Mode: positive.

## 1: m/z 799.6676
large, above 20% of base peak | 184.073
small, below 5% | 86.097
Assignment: [M+H]+ of SM 41:2;O2, C46H91N2O6P. Eluted at 12.1 min. CE 25.
Peaks:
m/z 184.073 C5H15NO4P+

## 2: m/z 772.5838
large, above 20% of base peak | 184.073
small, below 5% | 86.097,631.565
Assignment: Ion formula probably C43H83NO8P+. Eluted at 12.2 min. CE 25.
Peaks:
m/z 184.073 C5H15NO4P+

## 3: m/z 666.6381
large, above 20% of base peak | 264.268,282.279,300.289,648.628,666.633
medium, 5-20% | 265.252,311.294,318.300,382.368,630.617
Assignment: Ion formula C42H84NO4+; adduct and structure open. Likely class: Sphingolipids. Eluted at 12.2 min. CE 25.
Peaks:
m/z 666.633 C42H84NO4+ (precursor)
m/z 648.628 C42H82NO3+
m/z 630.617 C42H80NO2+
m/z 382.368 C24H48NO2+
m/z 318.300 C18H40NO3+
m/z 311.294 C20H39O2+
m/z 300.289 C18H38NO2+
m/z 282.279 C18H36NO+
m/z 265.252 C18H33O+
m/z 264.268 C18H34N+

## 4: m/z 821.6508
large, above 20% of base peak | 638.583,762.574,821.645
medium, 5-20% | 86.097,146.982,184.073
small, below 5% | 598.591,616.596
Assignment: C46H91N2NaO6P+; most likely C46H91N2O6P as [M+Na]+. No structure assigned. Likely class: Sphingolipids. Eluted at 12.2 min. CE 25.
Peaks:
m/z 821.645 C46H91N2NaO6P+ (precursor)
m/z 638.583 C41H77NNaO2+
m/z 146.982 C2H5NaO4P+
m/z 86.097 C5H12N+

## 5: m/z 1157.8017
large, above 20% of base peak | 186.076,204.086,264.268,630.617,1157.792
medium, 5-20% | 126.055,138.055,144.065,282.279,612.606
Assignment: Ion formula C62H113N2O17+; adduct and structure open. This ion alone may not settle the call. Eluted at 12.3 min. CE 25.
Peaks:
m/z 1157.792 C62H113N2O17+ (precursor)
m/z 282.279 C18H36NO+
m/z 264.268 C18H34N+
m/z 204.086 C8H14NO5+
m/z 186.076 C8H12NO4+
m/z 144.065 C6H10NO3+
m/z 138.055 C7H8NO2+
m/z 126.055 C6H8NO2+

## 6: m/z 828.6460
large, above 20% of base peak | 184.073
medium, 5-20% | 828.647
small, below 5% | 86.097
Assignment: Ion formula probably C47H91NO8P+. Eluted at 12.3 min. CE 25.
Peaks:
m/z 828.647 C47H91NO8P+ (precursor)
m/z 184.073 C5H15NO4P+

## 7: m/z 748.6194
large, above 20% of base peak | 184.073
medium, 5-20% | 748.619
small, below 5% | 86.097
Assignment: C42H87NO7P+; most likely C42H86NO7P as [M+H]+. No structure assigned. Likely class: Glycerophospholipids. Eluted at 12.3 min. CE 25.
Peaks:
m/z 748.619 C42H87NO7P+ (precursor)
m/z 184.073 C5H15NO4P+

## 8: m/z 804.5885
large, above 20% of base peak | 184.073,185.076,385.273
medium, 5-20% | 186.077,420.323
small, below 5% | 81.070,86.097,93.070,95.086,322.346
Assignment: Ion formula C47H83NO7P+; adduct and structure open. Likely class: Glycerophospholipids. Eluted at 12.3 min. CE 25.
Peaks:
m/z 420.323 C22H47NO4P+
m/z 385.273 C18H42O6P+
m/z 184.073 C5H15NO4P+

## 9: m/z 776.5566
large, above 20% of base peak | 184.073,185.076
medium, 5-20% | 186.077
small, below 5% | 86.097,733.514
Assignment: Ion formula C43H80NNaO7P+; adduct and structure open. Likely class: Glycerophospholipids. This ion alone may not settle the call. Eluted at 12.3 min. CE 25.

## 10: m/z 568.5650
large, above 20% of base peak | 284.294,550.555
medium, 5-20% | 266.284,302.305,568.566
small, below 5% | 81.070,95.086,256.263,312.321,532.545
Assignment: [M+H]+ of Cer 36:0;O2, C36H73NO3; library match, given at the level the spectrum supports. Sum composition; the individual chains are not resolved. Eluted at 12.3 min. CE 25.
Peaks:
m/z 568.566 C36H74NO3+ (precursor)
m/z 550.555 C36H72NO2+
m/z 532.545 C36H70NO+
m/z 284.294 C18H38NO+
m/z 266.284 C18H36N+
m/z 95.086 C7H11+

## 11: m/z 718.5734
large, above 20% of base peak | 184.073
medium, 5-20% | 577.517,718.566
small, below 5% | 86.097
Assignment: C40H81NO7P+; most likely C40H80NO7P as [M+H]+. No structure assigned. Likely class: Glycerophospholipids. Eluted at 12.3 min. CE 25.
Peaks:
m/z 184.073 C5H15NO4P+

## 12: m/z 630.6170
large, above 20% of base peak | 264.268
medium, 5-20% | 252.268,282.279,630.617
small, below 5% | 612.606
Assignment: Ion formula C42H80NO2+; adduct and structure open. Likely class: Sphingolipids. Eluted at 12.4 min. CE 25.
Peaks:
m/z 630.617 C42H80NO2+ (precursor)
m/z 612.606 C42H78NO+
m/z 282.279 C18H36NO+
m/z 264.268 C18H34N+
m/z 252.268 C17H34N+

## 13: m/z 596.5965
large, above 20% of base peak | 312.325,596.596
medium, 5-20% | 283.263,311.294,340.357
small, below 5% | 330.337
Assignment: Ion formula C38H78NO3+; adduct and structure open. Eluted at 12.4 min. CE 25.
Peaks:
m/z 596.596 C38H78NO3+ (precursor)
m/z 340.357 C22H46NO+
m/z 312.325 C20H42NO+
m/z 311.294 C20H39O2+
m/z 283.263 C18H35O2+

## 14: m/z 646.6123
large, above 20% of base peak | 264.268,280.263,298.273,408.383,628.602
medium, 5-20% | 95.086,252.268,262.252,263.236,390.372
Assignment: Ion formula C42H80NO3+; adduct and structure open. Eluted at 12.4 min. CE 25.
Peaks:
m/z 628.602 C42H78NO2+
m/z 298.273 C18H36NO2+
m/z 280.263 C18H34NO+
m/z 264.268 C18H34N+
m/z 263.236 C18H31O+
m/z 262.252 C18H32N+
m/z 95.086 C7H11+

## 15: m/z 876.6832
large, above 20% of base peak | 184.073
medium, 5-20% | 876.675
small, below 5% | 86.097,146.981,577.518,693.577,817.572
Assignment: [M+H]+ of PC O-44:6, C52H94NO7P. Eluted at 12.4 min. CE 25.
Peaks:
m/z 876.675 C52H95NO7P+ (precursor)
m/z 184.073 C5H15NO4P+
m/z 86.097 C5H12N+

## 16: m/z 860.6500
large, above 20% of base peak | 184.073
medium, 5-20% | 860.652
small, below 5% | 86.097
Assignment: Ion formula probably C51H91NO7P+. Eluted at 12.4 min. CE 25.
Peaks:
m/z 860.652 C51H91NO7P+ (precursor)
m/z 184.073 C5H15NO4P+
m/z 86.097 C5H12N+

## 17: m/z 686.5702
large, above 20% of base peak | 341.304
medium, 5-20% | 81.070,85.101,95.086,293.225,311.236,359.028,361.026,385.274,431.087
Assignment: Tentative: DG 18:0_22:6 (C43H72O5, [M+NH4]+). Eluted at 12.4 min. CE 25.
Peaks:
m/z 385.274 C25H37O3+
m/z 341.304 C21H41O3+
m/z 311.236 C22H31O+
m/z 95.086 C7H11+

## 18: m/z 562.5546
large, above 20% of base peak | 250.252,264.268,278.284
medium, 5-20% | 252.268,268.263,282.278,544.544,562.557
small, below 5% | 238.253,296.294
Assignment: Fragments are those of a ceramide. Mass fits Cer 37:1;O2, C37H73NO3, as [M+H-H2O]+. Eluted at 12.5 min. CE 25.
Peaks:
m/z 562.557 C37H72NO2+ (precursor)
m/z 544.544 C37H70NO+
m/z 282.278 C18H36NO+
m/z 278.284 C19H36N+
m/z 264.268 C18H34N+
m/z 252.268 C17H34N+
m/z 250.252 C17H32N+
m/z 238.253 C16H32N+

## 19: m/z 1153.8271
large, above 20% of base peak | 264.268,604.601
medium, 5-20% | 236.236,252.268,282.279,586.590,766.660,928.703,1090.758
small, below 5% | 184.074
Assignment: C60H117N2O18+; most likely C60H113NO18 as [M+NH4]+. No structure assigned. Eluted at 12.5 min. CE 25.
Candidates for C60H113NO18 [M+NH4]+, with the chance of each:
CCCCCCCCCCCCCC=CC(O)C(COC1OC(CO)C(O)C(OC2OC(CO)C(O)C(O)C2O)C1OC1OC(CO)C(O)C(O)C1O)NC(=O)CCCCCCCCCCCCCCCCCCCCCCC, p=0.10
CCCCCCCCCCCCCC=CC(O)C(COC1OC(CO)C(OC2OC(CO)C(OC3OC(CO)C(O)C(O)C3O)C(O)C2O)C(O)C1O)NC(=O)CCCCCCCCCCCCCCCCCCCCCCC, p=0.04
CCCCCCCCCCCCCC=CC(O)C(COC1OC(CO)C(OC2OC(CO)C(OC3OC(CO)C(O)C(OCC)C3O)C(O)C2O)C(O)C1O)NC(=O)CCCCCCCCCCCCCCCCCCCCC (in silico), p=0.03
not listed, p=0.83
Peaks:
m/z 282.279 C18H36NO+
m/z 264.268 C18H34N+

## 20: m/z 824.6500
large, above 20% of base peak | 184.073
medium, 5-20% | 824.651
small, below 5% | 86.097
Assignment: Level 3: PC O-40:4 | C48H90NO7P | [M+H]+. Eluted at 12.5 min. CE 25.
Peaks:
m/z 824.651 C48H91NO7P+ (precursor)
m/z 184.073 C5H15NO4P+
m/z 86.097 C5H12N+

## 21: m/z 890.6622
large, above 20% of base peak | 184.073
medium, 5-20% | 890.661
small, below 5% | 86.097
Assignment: Lipid: PC 44:6 (C52H92NO8P, [M+H]+). Eluted at 12.5 min. CE 25.
Peaks:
m/z 890.661 C52H93NO8P+ (precursor)
m/z 184.073 C5H15NO4P+
m/z 86.097 C5H12N+

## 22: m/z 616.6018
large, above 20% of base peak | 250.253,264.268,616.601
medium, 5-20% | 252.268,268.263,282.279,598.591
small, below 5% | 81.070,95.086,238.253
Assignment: Fragments are those of a ceramide. Mass fits Cer 41:2;O2, C41H79NO3, as [M+H-H2O]+. Eluted at 12.5 min. CE 25.
Peaks:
m/z 616.601 C41H78NO2+ (precursor)
m/z 598.591 C41H76NO+
m/z 282.279 C18H36NO+
m/z 268.263 C17H34NO+
m/z 264.268 C18H34N+
m/z 252.268 C17H34N+
m/z 250.253 C17H32N+
m/z 238.253 C16H32N+

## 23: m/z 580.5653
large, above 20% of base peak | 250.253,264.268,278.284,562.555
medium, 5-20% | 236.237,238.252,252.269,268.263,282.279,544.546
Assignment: Lipid: Cer 37:1;O2 (C37H73NO3, [M+H]+). Eluted at 12.5 min. CE 25.
Peaks:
m/z 562.555 C37H72NO2+
m/z 544.546 C37H70NO+
m/z 282.279 C18H36NO+
m/z 278.284 C19H36N+
m/z 268.263 C17H34NO+
m/z 264.268 C18H34N+
m/z 252.269 C17H34N+
m/z 250.253 C17H32N+
m/z 238.252 C16H32N+
m/z 236.237 C16H30N+

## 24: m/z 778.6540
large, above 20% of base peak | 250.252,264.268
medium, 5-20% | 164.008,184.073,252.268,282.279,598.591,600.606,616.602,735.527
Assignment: C47H88NO7+; most likely C47H89NO8 as [M+H-H2O]+. No structure assigned. Eluted at 12.5 min. CE 25.
Peaks:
m/z 616.602 C41H78NO2+
m/z 598.591 C41H76NO+
m/z 282.279 C18H36NO+
m/z 264.268 C18H34N+
m/z 252.268 C17H34N+
m/z 250.252 C17H32N+

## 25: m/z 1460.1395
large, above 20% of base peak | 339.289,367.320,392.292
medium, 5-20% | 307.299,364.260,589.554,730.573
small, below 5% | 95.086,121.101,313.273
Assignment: [2M+H]+ of PE O-36:2, C41H80NO7P. This ion alone may not settle the call. Eluted at 12.5 min. CE 25.
Peaks:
m/z 392.292 C20H43NO4P+
m/z 367.320 C23H43O3+
m/z 364.260 C18H39NO4P+
m/z 339.289 C21H39O3+
m/z 307.299 C21H39O+
m/z 95.086 C7H11+

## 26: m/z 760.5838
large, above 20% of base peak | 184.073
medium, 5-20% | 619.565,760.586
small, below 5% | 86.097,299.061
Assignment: Ion formula C42H83NO8P+; adduct and structure open. Likely class: Glycerophospholipids. Eluted at 12.6 min. CE 25.
Peaks:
m/z 760.586 C42H83NO8P+ (precursor)
m/z 619.565 C40H75O4+
m/z 184.073 C5H15NO4P+

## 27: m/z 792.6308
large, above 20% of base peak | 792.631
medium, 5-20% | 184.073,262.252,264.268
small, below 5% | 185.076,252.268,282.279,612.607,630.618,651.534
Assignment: Not annotated. Eluted at 12.6 min. CE 25.

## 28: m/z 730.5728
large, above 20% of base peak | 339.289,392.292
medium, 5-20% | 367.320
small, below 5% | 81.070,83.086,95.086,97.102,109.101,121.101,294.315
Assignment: Ion formula C41H81NO7P+; adduct and structure open. Likely class: Glycerophospholipids. Eluted at 12.6 min. CE 25.
Peaks:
m/z 392.292 C20H43NO4P+
m/z 367.320 C23H43O3+
m/z 339.289 C21H39O3+
m/z 294.315 C20H40N+
m/z 95.086 C7H11+

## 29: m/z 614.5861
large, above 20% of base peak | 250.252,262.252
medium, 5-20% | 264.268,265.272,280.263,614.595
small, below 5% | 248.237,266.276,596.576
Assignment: The ion is best explained as C41H76NO2+. Eluted at 12.6 min. CE 25.
Peaks:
m/z 596.576 C41H74NO+
m/z 280.263 C18H34NO+
m/z 264.268 C18H34N+
m/z 262.252 C18H32N+
m/z 250.252 C17H32N+
m/z 248.237 C17H30N+

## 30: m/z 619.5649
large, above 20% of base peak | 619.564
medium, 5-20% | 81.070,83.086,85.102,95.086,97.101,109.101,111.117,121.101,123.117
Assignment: C40H75O4+; most likely C40H76O5 as [M+H-H2O]+. No structure assigned. Likely class: Glycerolipids. Eluted at 12.6 min. CE 25.
Peaks:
m/z 619.564 C40H75O4+ (precursor)
m/z 123.117 C9H15+
m/z 121.101 C9H13+
m/z 111.117 C8H15+
m/z 109.101 C8H13+
m/z 97.101 C7H13+
m/z 95.086 C7H11+
m/z 85.102 C6H13+
m/z 83.086 C6H11+
m/z 81.070 C6H9+

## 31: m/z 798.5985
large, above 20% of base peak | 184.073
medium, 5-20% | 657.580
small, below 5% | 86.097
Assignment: Ion formula C45H85NO8P+; adduct and structure open. Likely class: Glycerophospholipids. Eluted at 12.6 min. CE 25.
Peaks:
m/z 657.580 C43H77O4+
m/z 184.073 C5H15NO4P+

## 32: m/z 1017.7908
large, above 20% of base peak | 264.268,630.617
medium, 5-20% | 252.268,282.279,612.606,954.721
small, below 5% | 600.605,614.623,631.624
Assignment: [M+NH4]+ of Hex2Cer 44:2;O2, C56H105NO13. Eluted at 12.6 min. CE 25.
Peaks:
m/z 282.279 C18H36NO+
m/z 264.268 C18H34N+
m/z 252.268 C17H34N+

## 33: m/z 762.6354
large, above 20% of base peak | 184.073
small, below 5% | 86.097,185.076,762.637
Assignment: Ion formula C43H89NO7P+; adduct and structure open. Eluted at 12.7 min. CE 25.
Peaks:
m/z 762.637 C43H89NO7P+ (precursor)
m/z 184.073 C5H15NO4P+

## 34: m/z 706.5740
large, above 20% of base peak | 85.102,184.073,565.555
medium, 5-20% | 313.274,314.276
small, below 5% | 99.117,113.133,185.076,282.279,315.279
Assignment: Ion formula C39H81NO7P+; adduct and structure open. Eluted at 12.7 min. CE 25.
Peaks:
m/z 565.555 C37H73O3+
m/z 313.274 C19H37O3+
m/z 282.279 C18H36NO+
m/z 184.073 C5H15NO4P+
m/z 99.117 C7H15+
m/z 85.102 C6H13+

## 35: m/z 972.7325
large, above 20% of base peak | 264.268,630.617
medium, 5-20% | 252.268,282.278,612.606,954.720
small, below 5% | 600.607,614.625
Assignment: C54H102NO13+; most likely C54H101NO13 as [M+H]+. No structure assigned. Likely class: Sphingolipids. Eluted at 12.7 min. CE 25.
Peaks:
m/z 630.617 C42H80NO2+
m/z 264.268 C18H34N+
m/z 252.268 C17H34N+

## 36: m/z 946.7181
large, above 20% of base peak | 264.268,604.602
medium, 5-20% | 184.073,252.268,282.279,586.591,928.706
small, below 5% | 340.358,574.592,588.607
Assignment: C52H100NO13+; most likely C52H99NO13 as [M+H]+. No structure assigned. Likely class: Sphingolipids. Eluted at 12.7 min. CE 25.
Peaks:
m/z 928.706 C52H98NO12+
m/z 604.602 C40H78NO2+
m/z 586.591 C40H76NO+
m/z 282.279 C18H36NO+
m/z 264.268 C18H34N+
m/z 252.268 C17H34N+

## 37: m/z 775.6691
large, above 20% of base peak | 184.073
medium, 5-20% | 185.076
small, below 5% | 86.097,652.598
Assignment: C44H92N2O6P+; most likely C44H91N2O6P as [M+H]+. No structure assigned. Likely class: Sphingolipids. Eluted at 12.7 min. CE 25.
Peaks:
m/z 184.073 C5H15NO4P+

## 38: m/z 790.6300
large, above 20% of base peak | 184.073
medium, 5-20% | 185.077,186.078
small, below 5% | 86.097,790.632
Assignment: Fragments are those of a phosphatidylcholine. Mass fits PC 36:0, C44H88NO8P, as [M+H]+. Only the total of carbons and double bonds is known. Eluted at 12.7 min. CE 25.
Peaks:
m/z 790.632 C44H89NO8P+ (precursor)
m/z 184.073 C5H15NO4P+

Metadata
Species: Homo sapiens
Instrument: ABI Sciex 6600 TripleTOF
Material: Cultured cells
Genotype: wild type
Strain: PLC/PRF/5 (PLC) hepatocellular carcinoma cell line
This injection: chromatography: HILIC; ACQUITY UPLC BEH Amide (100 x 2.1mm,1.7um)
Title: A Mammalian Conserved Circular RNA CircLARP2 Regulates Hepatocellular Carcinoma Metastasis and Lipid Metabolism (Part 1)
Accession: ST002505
